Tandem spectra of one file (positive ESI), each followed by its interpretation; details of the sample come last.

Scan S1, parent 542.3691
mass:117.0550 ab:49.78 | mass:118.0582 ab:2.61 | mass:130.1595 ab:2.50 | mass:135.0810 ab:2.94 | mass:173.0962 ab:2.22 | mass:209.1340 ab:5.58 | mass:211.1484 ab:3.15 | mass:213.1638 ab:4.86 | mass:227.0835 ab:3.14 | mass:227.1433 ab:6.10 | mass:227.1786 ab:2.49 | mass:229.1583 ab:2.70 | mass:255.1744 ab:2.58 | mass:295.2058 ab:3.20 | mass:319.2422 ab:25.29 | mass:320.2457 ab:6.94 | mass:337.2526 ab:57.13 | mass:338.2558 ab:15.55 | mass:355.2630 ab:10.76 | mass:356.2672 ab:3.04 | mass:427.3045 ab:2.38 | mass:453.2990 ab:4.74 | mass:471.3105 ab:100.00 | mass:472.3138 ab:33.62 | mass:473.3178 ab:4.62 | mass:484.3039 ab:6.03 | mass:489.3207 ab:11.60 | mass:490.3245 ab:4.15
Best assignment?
Ion C29H52NO8+, likely [M+NH4]+ of C29H48O8; structure open. Class: Steroids and steroid derivatives. Retention time: 583 s.
Peak formulas, by exact mass: 489.3207 C29H45O6+ (loss of 2 H2O + NH3) | 471.3105 C29H43O5+ (loss of H9NO3) | 453.2990 C29H41O4+ (loss of H11NO4) | 227.1433 C16H19O+ | 213.1638 C16H21+ | 209.1340 C16H17+ | 117.0550 C5H9O3+

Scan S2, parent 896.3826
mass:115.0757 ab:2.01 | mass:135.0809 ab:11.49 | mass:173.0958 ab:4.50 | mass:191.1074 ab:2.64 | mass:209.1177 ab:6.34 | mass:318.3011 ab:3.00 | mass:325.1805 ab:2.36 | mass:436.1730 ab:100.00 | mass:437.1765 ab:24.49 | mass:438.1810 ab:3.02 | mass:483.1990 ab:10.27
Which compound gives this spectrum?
Unknown. Retention time: 579 s.

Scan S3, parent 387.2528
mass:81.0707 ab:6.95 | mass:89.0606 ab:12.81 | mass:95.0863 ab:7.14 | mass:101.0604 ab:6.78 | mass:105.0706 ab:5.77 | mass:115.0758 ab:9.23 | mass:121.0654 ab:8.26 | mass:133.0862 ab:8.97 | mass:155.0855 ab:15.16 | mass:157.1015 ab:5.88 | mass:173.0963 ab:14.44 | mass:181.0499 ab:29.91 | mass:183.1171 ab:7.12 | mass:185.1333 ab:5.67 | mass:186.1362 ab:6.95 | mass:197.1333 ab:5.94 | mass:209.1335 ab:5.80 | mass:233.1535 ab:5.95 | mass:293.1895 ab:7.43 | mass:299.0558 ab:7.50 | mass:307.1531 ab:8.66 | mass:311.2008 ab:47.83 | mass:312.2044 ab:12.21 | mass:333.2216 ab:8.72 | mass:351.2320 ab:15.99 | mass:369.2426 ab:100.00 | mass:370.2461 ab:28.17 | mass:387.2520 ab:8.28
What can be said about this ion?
The ion is C24H35O4+. Class: Steroids and steroid derivatives. Retention time: 578 s.
Peak formulas, by exact mass: 387.2520 C24H35O4+ precursor | 369.2426 C24H33O3+ (loss of H2O) | 351.2320 C24H31O2+ (loss of 2 H2O) | 333.2216 C24H29O+ (loss of 3 H2O) | 311.2008 C21H27O2+ (loss of C3H8O2) | 293.1895 C21H25O+ (loss of C3H10O3) | 233.1535 C15H21O2+ | 209.1335 C16H17+ | 197.1333 C15H17+ | 185.1333 C14H17+ | 183.1171 C14H15+ | 181.0499 C9H9O4+ | 173.0963 C12H13O+ | 157.1015 C12H13+ | 155.0855 C12H11+ | 121.0654 C8H9O+ | 115.0758 C6H11O2+ | 105.0706 C8H9+ | 101.0604 C5H9O2+ | 95.0863 C7H11+ | 81.0707 C6H9+

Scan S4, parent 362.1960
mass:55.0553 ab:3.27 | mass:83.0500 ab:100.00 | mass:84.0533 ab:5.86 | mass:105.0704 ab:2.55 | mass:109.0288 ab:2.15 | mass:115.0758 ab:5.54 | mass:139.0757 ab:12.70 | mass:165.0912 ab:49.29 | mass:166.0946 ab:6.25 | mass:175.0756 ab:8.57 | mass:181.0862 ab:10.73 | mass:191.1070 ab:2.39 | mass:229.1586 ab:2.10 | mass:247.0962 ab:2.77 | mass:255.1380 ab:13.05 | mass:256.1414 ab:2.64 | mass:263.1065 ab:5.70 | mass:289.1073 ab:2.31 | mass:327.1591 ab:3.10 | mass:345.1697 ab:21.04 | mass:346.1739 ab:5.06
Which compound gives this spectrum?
Ion C20H28NO5+, likely [M+NH4]+ of C20H24O5; structure open. Retention time: 585 s.
Peak formulas, by exact mass: 345.1697 C20H25O5+ (loss of NH3) | 263.1065 C18H15O2+ (loss of C2H13NO3) | 255.1380 C17H19O2+ | 181.0862 C10H13O3+ | 175.0756 C11H11O2+ | 165.0912 C10H13O2+ | 139.0757 C8H11O2+ | 115.0758 C6H11O2+ | 83.0500 C5H7O+

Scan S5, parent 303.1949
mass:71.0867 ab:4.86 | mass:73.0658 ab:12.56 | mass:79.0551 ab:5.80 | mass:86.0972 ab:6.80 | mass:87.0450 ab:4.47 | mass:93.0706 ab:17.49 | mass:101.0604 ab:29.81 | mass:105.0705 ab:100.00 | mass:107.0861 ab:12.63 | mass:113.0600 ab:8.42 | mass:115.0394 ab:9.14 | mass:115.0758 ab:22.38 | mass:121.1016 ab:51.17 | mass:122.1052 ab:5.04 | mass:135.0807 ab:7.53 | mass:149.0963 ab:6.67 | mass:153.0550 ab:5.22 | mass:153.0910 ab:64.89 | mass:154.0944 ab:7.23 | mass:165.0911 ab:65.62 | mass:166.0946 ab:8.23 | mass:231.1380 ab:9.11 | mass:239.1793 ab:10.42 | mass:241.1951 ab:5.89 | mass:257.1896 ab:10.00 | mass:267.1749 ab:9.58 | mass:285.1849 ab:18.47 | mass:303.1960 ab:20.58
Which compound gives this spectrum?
The ion is C19H27O3+. Retention time: 563 s.
Peak formulas, by exact mass: 303.1960 C19H27O3+ precursor | 285.1849 C19H25O2+ (loss of H2O) | 267.1749 C19H23O+ (loss of 2 H2O) | 257.1896 C18H25O+ (loss of CH2O2) | 241.1951 C18H25+ (loss of CH2O3) | 239.1793 C18H23+ (loss of CH2O2 + H2O) | 231.1380 C15H19O2+ (loss of C4H8O) | 165.0911 C10H13O2+ | 153.0910 C9H13O2+ | 153.0550 C8H9O3+ | 149.0963 C10H13O+ | 135.0807 C9H11O+ | 121.1016 C9H13+ | 115.0758 C6H11O2+ | 115.0394 C5H7O3+ | 113.0600 C6H9O2+ | 107.0861 C8H11+ | 105.0705 C8H9+ | 101.0604 C5H9O2+ | 93.0706 C7H9+ | 87.0450 C4H7O2+ | 79.0551 C6H7+ | 73.0658 C4H9O+ | 71.0867 C5H11+

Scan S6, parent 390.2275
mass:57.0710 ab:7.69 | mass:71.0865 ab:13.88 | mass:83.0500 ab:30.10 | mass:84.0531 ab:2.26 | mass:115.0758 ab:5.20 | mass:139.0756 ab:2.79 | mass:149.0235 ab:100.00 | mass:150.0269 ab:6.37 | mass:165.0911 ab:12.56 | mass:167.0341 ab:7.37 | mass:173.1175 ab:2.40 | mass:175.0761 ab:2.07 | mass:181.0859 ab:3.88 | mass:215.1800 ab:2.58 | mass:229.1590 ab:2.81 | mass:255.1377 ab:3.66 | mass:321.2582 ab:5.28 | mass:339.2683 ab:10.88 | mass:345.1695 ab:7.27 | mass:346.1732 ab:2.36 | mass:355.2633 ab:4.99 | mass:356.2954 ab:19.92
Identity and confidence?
Ion C22H32NO5+, likely [M+NH4]+ of C22H28O5; structure open. Retention time: 588 s.
Peak formulas, by exact mass: 345.1695 C20H25O5+ (loss of C2H7N) | 167.0341 C8H7O4+ | 165.0911 C10H13O2+ | 149.0235 C8H5O3+ | 115.0758 C6H11O2+ | 83.0500 C5H7O+ | 71.0865 C5H11+ | 57.0710 C4H9+

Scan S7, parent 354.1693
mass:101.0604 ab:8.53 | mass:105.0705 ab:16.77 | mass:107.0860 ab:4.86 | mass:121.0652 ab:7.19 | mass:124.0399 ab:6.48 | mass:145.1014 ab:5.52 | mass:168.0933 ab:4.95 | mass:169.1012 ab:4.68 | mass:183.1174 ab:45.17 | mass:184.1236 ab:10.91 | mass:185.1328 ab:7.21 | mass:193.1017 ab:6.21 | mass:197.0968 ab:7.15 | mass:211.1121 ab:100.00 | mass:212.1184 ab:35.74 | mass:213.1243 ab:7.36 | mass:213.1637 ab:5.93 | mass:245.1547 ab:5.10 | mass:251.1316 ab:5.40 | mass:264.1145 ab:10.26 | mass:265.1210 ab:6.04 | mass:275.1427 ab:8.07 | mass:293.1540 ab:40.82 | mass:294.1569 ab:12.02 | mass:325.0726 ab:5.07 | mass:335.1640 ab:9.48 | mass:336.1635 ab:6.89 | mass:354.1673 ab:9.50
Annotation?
The ion is C21H24NO4+. Possibly formed in the source. Retention time: 575 s.
Peak formulas, by exact mass: 354.1673 C21H24NO4+ precursor | 293.1540 C20H21O2+ (loss of CH3NO2) | 275.1427 C20H19O+ (loss of CH5NO3) | 264.1145 C18H16O2+• | 245.1547 C16H21O2+ | 213.1637 C16H21+ | 211.1121 C15H15O+ | 197.0968 C14H13O+ | 193.1017 C15H13+ | 185.1328 C14H17+ | 183.1174 C14H15+ | 169.1012 C13H13+ | 145.1014 C11H13+ | 124.0399 C6H6NO2+ | 121.0652 C8H9O+ | 107.0860 C8H11+ | 105.0705 C8H9+ | 101.0604 C5H9O2+

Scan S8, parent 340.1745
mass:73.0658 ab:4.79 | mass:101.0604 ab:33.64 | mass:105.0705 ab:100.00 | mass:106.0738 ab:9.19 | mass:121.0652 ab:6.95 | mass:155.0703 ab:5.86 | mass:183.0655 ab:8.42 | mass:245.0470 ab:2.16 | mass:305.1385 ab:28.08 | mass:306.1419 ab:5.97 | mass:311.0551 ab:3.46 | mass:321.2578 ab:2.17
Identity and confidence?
Ion C17H26NO6+, likely [M+NH4]+ of C17H22O6; structure open. Retention time: 572 s.
Peak formulas, by exact mass: 305.1385 C17H21O5+ (loss of H2O + NH3) | 183.0655 C9H11O4+ | 155.0703 C8H11O3+ | 121.0652 C8H9O+ | 105.0705 C8H9+ | 101.0604 C5H9O2+ | 73.0658 C4H9O+

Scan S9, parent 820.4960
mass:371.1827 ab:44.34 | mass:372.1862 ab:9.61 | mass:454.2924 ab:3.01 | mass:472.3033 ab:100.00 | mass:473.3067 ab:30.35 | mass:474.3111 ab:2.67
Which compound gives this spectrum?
Unknown. Retention time: 567 s.

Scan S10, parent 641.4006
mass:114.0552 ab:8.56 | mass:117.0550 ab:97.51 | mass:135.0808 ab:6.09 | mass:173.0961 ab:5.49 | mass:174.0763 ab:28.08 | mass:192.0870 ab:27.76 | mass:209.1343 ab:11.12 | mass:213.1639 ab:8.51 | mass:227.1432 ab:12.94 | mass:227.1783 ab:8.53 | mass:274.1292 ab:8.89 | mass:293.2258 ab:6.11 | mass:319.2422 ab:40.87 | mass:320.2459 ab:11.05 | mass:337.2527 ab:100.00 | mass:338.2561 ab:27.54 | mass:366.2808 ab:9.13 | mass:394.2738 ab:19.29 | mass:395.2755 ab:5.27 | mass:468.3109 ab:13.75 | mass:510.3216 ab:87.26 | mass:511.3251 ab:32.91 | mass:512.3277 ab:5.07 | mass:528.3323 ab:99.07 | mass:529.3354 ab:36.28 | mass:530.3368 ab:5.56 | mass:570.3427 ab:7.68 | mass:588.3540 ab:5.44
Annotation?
Ion C33H57N2O10+, likely [M+NH4]+ of C33H53NO10; structure open. Retention time: 588 s.
Peak formulas, by exact mass: 588.3540 C33H50NO8+ (loss of 2 H2O + NH3) | 570.3427 C33H48NO7+ (loss of H9NO3) | 528.3323 C31H46NO6+ | 510.3216 C31H44NO5+ | 468.3109 C26H44O7+• | 394.2738 C23H38O5+• | 337.2527 C24H33O+ | 319.2422 C24H31+ | 293.2258 C22H29+ | 274.1292 C12H20NO6+ | 227.1432 C16H19O+ | 213.1639 C16H21+ | 192.0870 C7H14NO5+ | 174.0763 C7H12NO4+ | 173.0961 C12H13O+ | 135.0808 C9H11O+ | 117.0550 C5H9O3+ | 114.0552 C5H8NO2+

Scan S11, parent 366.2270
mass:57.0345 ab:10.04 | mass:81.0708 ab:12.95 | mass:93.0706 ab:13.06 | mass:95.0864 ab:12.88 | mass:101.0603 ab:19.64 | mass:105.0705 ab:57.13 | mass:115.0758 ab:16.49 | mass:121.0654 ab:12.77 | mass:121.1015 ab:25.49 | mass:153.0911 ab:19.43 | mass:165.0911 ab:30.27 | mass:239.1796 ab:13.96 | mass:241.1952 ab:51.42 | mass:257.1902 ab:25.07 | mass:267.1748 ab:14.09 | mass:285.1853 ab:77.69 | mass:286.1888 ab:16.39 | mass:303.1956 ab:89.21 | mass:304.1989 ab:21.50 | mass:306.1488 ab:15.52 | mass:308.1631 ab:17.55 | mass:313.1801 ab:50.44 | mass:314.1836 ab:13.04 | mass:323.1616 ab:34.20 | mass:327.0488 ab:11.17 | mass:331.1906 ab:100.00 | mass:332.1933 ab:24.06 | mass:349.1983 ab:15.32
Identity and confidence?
Ion C20H32NO5+, likely [M+NH4]+ of C20H28O5; structure open. Retention time: 566 s.
Peak formulas, by exact mass: 331.1906 C20H27O4+ (loss of H2O + NH3) | 313.1801 C20H25O3+ (loss of 2 H2O + NH3) | 308.1631 C17H24O5+• | 303.1956 C19H27O3+ (loss of CH5NO2) | 285.1853 C19H25O2+ (loss of CH7NO3) | 267.1748 C19H23O+ (loss of CH9NO4) | 257.1902 C18H25O+ | 241.1952 C18H25+ | 239.1796 C18H23+ | 165.0911 C10H13O2+ | 153.0911 C9H13O2+ | 121.1015 C9H13+ | 121.0654 C8H9O+ | 115.0758 C6H11O2+ | 105.0705 C8H9+ | 101.0603 C5H9O2+ | 95.0864 C7H11+ | 93.0706 C7H9+ | 81.0708 C6H9+ | 57.0345 C3H5O+

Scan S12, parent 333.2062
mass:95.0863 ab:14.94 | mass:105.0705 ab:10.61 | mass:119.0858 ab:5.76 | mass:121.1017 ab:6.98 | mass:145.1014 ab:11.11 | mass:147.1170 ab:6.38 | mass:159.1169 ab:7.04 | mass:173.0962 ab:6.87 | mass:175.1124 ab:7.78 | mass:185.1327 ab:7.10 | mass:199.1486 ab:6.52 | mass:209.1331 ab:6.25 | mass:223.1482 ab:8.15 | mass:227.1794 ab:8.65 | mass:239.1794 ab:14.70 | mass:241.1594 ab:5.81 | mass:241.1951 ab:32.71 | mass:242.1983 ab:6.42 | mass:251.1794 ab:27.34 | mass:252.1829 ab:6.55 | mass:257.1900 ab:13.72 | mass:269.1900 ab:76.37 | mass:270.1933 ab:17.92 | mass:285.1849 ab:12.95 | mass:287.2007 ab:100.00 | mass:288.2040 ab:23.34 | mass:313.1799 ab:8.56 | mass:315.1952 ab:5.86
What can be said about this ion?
Ion C20H29O4+, likely [M+H]+ of C20H28O4; structure open. Retention time: 591 s.
Peak formulas, by exact mass: 315.1952 C20H27O3+ (loss of H2O) | 287.2007 C19H27O2+ (loss of CH2O2) | 285.1849 C19H25O2+ (loss of CH4O2) | 269.1900 C19H25O+ (loss of CH2O2 + H2O) | 257.1900 C18H25O+ (loss of C2H4O3) | 251.1794 C19H23+ (loss of CH6O4) | 241.1951 C18H25+ (loss of C2H4O4) | 241.1594 C17H21O+ (loss of C3H8O3) | 239.1794 C18H23+ (loss of C2H6O4) | 227.1794 C17H23+ | 223.1482 C17H19+ | 199.1486 C15H19+ | 185.1327 C14H17+ | 175.1124 C12H15O+ | 173.0962 C12H13O+ | 159.1169 C12H15+ | 147.1170 C11H15+ | 145.1014 C11H13+ | 121.1017 C9H13+ | 119.0858 C9H11+ | 105.0705 C8H9+ | 95.0863 C7H11+

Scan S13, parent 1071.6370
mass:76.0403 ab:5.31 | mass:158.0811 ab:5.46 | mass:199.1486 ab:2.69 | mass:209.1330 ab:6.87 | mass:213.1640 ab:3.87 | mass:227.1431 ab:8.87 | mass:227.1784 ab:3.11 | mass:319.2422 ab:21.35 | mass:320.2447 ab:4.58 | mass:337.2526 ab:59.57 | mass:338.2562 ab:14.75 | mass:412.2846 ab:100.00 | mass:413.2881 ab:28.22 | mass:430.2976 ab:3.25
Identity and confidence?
Not annotated. Retention time: 586 s.

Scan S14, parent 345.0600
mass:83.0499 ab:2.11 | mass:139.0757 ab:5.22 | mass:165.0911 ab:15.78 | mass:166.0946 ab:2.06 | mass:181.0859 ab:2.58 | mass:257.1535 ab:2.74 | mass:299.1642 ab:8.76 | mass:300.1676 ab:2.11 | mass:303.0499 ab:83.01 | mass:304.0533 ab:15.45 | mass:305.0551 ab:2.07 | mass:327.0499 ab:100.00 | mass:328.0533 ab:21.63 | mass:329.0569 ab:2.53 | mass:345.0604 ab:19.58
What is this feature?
The ion is C17H13O8+. Retention time: 564 s.
Peak formulas, by exact mass: 345.0604 C17H13O8+ precursor | 327.0499 C17H11O7+ (loss of H2O) | 303.0499 C15H11O7+ (loss of C2H2O)

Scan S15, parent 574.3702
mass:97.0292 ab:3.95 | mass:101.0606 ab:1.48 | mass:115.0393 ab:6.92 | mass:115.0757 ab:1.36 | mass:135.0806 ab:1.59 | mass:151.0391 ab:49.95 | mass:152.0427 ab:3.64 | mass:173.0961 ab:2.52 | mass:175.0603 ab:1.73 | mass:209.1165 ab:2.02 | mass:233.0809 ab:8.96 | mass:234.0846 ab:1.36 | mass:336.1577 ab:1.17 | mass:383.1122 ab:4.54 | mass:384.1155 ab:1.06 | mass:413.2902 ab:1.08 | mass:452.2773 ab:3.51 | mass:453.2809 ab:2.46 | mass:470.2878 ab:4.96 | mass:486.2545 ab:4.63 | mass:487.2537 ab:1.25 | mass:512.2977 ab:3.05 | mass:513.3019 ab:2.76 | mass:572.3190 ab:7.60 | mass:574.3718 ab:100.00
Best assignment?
Ion C31H53NNaO7+, likely [M+Na]+ of C31H53NO7; structure open. Another ion of the same compound would help confirm this. Retention time: 581 s.
Peak formulas, by exact mass: 574.3718 C31H53NNaO7+ precursor | 470.2878 C26H41NNaO5+ | 233.0809 C13H13O4+ | 173.0961 C12H13O+ | 151.0391 C8H7O3+ | 115.0393 C5H7O3+ | 97.0292 C5H5O2+

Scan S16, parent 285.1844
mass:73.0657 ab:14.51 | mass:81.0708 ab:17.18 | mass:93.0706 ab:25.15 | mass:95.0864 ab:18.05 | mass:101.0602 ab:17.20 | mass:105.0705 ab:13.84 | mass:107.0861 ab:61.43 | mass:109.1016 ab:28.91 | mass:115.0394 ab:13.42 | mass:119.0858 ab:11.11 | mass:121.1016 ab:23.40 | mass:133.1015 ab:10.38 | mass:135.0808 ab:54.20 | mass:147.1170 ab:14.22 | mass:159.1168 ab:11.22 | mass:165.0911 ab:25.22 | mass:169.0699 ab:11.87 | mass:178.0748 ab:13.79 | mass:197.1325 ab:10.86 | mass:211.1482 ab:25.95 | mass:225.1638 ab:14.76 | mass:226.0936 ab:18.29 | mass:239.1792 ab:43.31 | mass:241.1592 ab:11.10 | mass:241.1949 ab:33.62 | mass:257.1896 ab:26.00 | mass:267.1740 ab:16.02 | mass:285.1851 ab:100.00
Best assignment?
The ion is C19H25O2+. Retention time: 563 s.
Peak formulas, by exact mass: 285.1851 C19H25O2+ precursor | 267.1740 C19H23O+ (loss of H2O) | 257.1896 C18H25O+ (loss of CO) | 241.1949 C18H25+ (loss of CO2) | 241.1592 C17H21O+ (loss of C2H4O) | 239.1792 C18H23+ (loss of CH2O2) | 225.1638 C17H21+ (loss of C2H4O2) | 211.1482 C16H19+ (loss of C3H6O2) | 197.1325 C15H17+ (loss of C4H8O2) | 165.0911 C10H13O2+ | 159.1168 C12H15+ | 147.1170 C11H15+ | 135.0808 C9H11O+ | 133.1015 C10H13+ | 121.1016 C9H13+ | 119.0858 C9H11+ | 109.1016 C8H13+ | 107.0861 C8H11+ | 105.0705 C8H9+ | 101.0602 C5H9O2+ | 95.0864 C7H11+ | 93.0706 C7H9+ | 81.0708 C6H9+ | 73.0657 C4H9O+

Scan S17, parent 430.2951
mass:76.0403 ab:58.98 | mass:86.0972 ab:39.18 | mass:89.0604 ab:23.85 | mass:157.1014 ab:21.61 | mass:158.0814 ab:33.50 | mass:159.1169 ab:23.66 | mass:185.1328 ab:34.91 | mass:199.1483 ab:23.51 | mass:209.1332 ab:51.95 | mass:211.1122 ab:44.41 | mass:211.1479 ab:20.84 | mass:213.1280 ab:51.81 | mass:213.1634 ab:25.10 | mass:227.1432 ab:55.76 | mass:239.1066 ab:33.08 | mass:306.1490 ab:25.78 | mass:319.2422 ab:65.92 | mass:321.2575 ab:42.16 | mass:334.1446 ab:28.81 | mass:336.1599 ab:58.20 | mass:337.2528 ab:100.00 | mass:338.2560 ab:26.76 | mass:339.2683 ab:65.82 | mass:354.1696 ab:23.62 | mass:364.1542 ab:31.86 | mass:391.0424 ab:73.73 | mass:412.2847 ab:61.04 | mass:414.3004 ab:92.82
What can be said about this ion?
[M+H-2H2O]+ of C26H43NO6: glycocholic acid, CC(CCC(=O)NCC(=O)O)C1CCC2C3C(O)CC4CC(O)CCC4(C)C3CC(O)C12C, or an isomer much like it. Class: Steroids and steroid derivatives. Retention time: 586 s.
Structure candidates for C26H43NO6 [M+H-2H2O]+, most likely first: glycocholic acid, CC(CCC(=O)NCC(=O)O)C1CCC2C3C(O)CC4CC(O)CCC4(C)C3CC(O)C12C, p=0.44 | CC(CCC(=O)NCC(=O)O)C1CCC2C3(O)CCC4CC(O)CCC4(C)C3CC(O)C12C, p=0.13 | other, p=0.43
Peak formulas, by exact mass: 412.2847 C26H38NO3+ (loss of H2O) | 339.2683 C24H35O+ (loss of C2H5NO3) | 337.2528 C24H33O+ (loss of C2H7NO3) | 321.2575 C24H33+ | 319.2422 C24H31+ | 227.1432 C16H19O+ | 213.1634 C16H21+ | 213.1280 C15H17O+ | 211.1479 C16H19+ | 211.1122 C15H15O+ | 209.1332 C16H17+ | 199.1483 C15H19+ | 185.1328 C14H17+ | 159.1169 C12H15+ | 158.0814 C7H12NO3+ | 157.1014 C12H13+ | 86.0972 C5H12N+ | 76.0403 C2H6NO2+

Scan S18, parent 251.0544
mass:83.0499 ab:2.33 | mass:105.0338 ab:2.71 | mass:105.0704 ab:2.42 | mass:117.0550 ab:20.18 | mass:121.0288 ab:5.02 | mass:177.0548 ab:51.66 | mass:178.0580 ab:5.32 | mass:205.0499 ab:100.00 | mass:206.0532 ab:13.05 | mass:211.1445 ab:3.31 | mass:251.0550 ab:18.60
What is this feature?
The ion is C12H11O6+. Retention time: 568 s.
Peak formulas, by exact mass: 251.0550 C12H11O6+ precursor | 205.0499 C11H9O4+ (loss of CH2O2) | 177.0548 C10H9O3+ (loss of C2H2O3) | 121.0288 C7H5O2+

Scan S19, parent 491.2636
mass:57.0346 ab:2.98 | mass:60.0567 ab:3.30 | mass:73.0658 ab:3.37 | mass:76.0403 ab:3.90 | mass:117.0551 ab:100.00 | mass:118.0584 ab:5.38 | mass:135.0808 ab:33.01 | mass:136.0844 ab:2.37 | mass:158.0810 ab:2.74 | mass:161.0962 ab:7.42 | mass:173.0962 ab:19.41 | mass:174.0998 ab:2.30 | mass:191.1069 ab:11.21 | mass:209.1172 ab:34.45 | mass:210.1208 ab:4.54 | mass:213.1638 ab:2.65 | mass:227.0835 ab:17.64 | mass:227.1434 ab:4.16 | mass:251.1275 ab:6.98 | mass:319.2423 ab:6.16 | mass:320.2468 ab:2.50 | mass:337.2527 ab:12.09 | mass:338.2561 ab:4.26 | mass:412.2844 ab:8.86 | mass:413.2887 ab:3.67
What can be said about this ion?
Ion C27H39O8+, likely [M+H]+ of C27H38O8; structure open. Class: Benzene and substituted derivatives. Retention time: 579 s.
Peak formulas, by exact mass: 337.2527 C24H33O+ | 319.2423 C24H31+ | 251.1275 C14H19O4+ | 227.1434 C16H19O+ | 209.1172 C12H17O3+ | 191.1069 C12H15O2+ | 173.0962 C12H13O+ | 161.0962 C11H13O+ | 135.0808 C9H11O+ | 117.0551 C5H9O3+

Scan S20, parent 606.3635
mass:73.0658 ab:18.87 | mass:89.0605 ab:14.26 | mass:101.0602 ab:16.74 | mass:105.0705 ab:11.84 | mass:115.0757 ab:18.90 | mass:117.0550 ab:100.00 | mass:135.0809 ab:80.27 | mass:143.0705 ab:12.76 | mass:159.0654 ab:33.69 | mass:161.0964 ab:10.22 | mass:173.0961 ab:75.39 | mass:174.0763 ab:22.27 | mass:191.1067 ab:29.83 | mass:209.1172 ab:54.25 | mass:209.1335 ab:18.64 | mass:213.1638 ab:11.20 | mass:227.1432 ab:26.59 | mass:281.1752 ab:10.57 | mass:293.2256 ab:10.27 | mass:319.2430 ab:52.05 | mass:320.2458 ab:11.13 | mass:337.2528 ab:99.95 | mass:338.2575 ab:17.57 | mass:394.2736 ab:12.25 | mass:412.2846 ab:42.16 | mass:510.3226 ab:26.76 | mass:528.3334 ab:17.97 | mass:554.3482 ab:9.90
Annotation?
The ion is C33H52NO9+. Class: Steroids and steroid derivatives. Retention time: 591 s.
Peak formulas, by exact mass: 528.3334 C31H46NO6+ (loss of C2H6O3) | 510.3226 C31H44NO5+ (loss of C2H8O4) | 412.2846 C26H38NO3+ | 394.2736 C26H36NO2+ | 337.2528 C24H33O+ | 319.2430 C24H31+ | 281.1752 C16H25O4+ | 227.1432 C16H19O+ | 213.1638 C16H21+ | 209.1335 C16H17+ | 209.1172 C12H17O3+ | 191.1067 C12H15O2+ | 174.0763 C7H12NO4+ | 173.0961 C12H13O+ | 161.0964 C11H13O+ | 159.0654 C7H11O4+ | 143.0705 C7H11O3+ | 135.0809 C9H11O+ | 117.0550 C5H9O3+ | 115.0757 C6H11O2+ | 105.0705 C8H9+ | 101.0602 C5H9O2+ | 73.0658 C4H9O+

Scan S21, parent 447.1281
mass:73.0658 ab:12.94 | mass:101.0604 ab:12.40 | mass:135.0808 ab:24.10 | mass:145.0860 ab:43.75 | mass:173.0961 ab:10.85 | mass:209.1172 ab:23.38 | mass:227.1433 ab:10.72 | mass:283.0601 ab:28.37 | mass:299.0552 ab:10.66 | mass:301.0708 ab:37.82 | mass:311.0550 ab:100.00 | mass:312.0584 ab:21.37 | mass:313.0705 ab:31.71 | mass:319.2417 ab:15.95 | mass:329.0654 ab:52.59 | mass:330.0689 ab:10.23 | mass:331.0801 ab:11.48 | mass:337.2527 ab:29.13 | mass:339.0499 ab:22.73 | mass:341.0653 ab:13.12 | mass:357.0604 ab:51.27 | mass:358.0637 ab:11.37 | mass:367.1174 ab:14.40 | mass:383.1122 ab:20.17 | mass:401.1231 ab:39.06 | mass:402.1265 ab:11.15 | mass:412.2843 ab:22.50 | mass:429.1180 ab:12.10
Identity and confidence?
Ion C22H23O10+, likely [M+H]+ of C22H22O10; structure open. Retention time: 568 s.
Peak formulas, by exact mass: 429.1180 C22H21O9+ (loss of H2O) | 401.1231 C21H21O8+ (loss of CH2O2) | 383.1122 C21H19O7+ (loss of CH2O2 + H2O) | 367.1174 C21H19O6+ (loss of CH4O4) | 357.0604 C18H13O8+ (loss of C4H10O2) | 341.0653 C18H13O7+ | 329.0654 C17H13O7+ | 313.0705 C17H13O6+ | 311.0550 C17H11O6+ | 301.0708 C16H13O6+ | 299.0552 C16H11O6+ | 283.0601 C16H11O5+ | 227.1433 C16H19O+ | 209.1172 C12H17O3+ | 173.0961 C12H13O+ | 145.0860 C7H13O3+ | 135.0808 C9H11O+ | 101.0604 C5H9O2+ | 73.0658 C4H9O+

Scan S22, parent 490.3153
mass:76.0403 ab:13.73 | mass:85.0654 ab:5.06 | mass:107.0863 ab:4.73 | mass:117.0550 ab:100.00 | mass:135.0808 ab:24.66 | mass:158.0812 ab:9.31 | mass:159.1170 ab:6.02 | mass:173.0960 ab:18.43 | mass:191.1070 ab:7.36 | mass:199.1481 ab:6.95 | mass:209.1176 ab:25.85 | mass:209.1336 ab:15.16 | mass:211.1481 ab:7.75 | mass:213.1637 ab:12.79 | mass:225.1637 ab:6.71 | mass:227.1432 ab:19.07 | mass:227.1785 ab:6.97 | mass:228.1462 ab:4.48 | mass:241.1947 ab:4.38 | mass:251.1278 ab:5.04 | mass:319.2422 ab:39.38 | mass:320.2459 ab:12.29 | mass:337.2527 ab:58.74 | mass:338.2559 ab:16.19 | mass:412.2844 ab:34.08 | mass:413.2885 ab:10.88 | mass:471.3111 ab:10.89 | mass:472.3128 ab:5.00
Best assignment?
The ion is C28H44NO6+. Class: Steroids and steroid derivatives. Retention time: 582 s.
Peak formulas, by exact mass: 412.2844 C26H38NO3+ (loss of C2H6O3) | 337.2527 C24H33O+ | 251.1278 C14H19O4+ | 241.1947 C18H25+ | 227.1432 C16H19O+ | 225.1637 C17H21+ | 213.1637 C16H21+ | 211.1481 C16H19+ | 209.1336 C16H17+ | 209.1176 C12H17O3+ | 199.1481 C15H19+ | 191.1070 C12H15O2+ | 173.0960 C12H13O+ | 159.1170 C12H15+ | 158.0812 C7H12NO3+ | 135.0808 C9H11O+ | 117.0550 C5H9O3+ | 107.0863 C8H11+ | 85.0654 C5H9O+ | 76.0403 C2H6NO2+

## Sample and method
Source: Fusarium fujikuroi
Mass spectrometer: Q Exactive
Study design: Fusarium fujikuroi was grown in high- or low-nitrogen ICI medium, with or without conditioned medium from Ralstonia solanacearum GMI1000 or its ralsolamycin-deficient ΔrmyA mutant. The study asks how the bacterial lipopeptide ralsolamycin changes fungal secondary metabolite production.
This injection: medium: low-nitrogen ICI medium (6 mM NH4NO3); treatment: conditioned medium of R. solanacearum GMI1000 (ralsolamycin producer); material: culture extract
Project: Fusarium
Accession: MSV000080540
